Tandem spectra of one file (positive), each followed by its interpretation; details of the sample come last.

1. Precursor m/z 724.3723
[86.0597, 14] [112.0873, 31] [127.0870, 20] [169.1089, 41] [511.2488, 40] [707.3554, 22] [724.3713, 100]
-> Formula only (level 4): C36H47F2N9O5, [M+H]+. Elutes at 842 s. Collision energy 50.
Assigned peaks: 724.3713 C36H48F2N9O5+ precursor; 127.0870 C6H11N2O+; 112.0873 C5H10N3+; 86.0597 C4H8NO+

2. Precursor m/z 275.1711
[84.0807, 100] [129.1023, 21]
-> Composition C11H23N4O4+; not identified further. Class: Carboxylic acids and derivatives. Estimated probability 1.00. Elutes at 855 s. Collision energy 50.
Assigned peaks: 129.1023 C6H13N2O+ loss of C5H10N2O3; 84.0807 C5H10N+ loss of C6H13N3O4

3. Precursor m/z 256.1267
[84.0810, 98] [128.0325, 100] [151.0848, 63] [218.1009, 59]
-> Ion C9H19N3NaO4+, likely [M+Na]+ of C9H19N3O4; structure open. Class: Carboxylic acids and derivatives. This ion alone may not settle the call. Estimated probability 0.93. Elutes at 880 s. Collision energy 50.
Assigned peaks: 151.0848 C6H12N2NaO+ loss of C3H7NO3; 128.0325 C3H7NNaO3+ loss of C6H12N2O; 84.0810 C5H10N+ loss of C4H9N2NaO4

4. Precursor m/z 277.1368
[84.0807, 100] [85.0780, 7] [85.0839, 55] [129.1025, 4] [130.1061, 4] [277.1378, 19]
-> Ion C9H22N2NaO6+, likely [M+Na]+ of C9H22N2O6; structure open. This ion alone may not settle the call. Estimated probability 0.91. Elutes at 906 s. Collision energy 50.
Assigned peaks: 277.1378 C9H22N2NaO6+ precursor; 129.1025 C6H13N2O+ loss of C3H9NaO5; 84.0807 C5H10N+ loss of C4H12NNaO6

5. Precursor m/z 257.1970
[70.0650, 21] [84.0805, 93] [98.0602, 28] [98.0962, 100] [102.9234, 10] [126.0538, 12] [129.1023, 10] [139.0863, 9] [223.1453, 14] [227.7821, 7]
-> Composition C12H25N4O2+; not identified further. Class: Carboxylic acids and derivatives. Estimated probability 0.93. Elutes at 948 s. Collision energy 50.
Assigned peaks: 139.0863 C7H11N2O+ loss of C5H14N2O; 129.1023 C6H13N2O+ loss of C6H12N2O; 126.0538 C4H6N4O+•; 98.0962 C6H12N+ loss of C6H13N3O2; 98.0602 C5H8NO+ loss of C7H17N3O; 84.0805 C5H10N+ loss of C7H15N3O2; 70.0650 C4H8N+ loss of C8H17N3O2

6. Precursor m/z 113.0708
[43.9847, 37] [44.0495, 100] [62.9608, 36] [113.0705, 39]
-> Composition C5H9N2O+; not identified further. Estimated probability 0.96. Elutes at 1054 s. Collision energy 50.
Assigned peaks: 113.0705 C5H9N2O+ precursor; 44.0495 C2H6N+ loss of C3H3NO

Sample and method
Source: Escherichia coli
MS platform: Thermo Orbitrap Exploris 240
Time: 4 h
Material: culture supernatant
Treatment: untreated growth control
Strain: clinical isolate
Data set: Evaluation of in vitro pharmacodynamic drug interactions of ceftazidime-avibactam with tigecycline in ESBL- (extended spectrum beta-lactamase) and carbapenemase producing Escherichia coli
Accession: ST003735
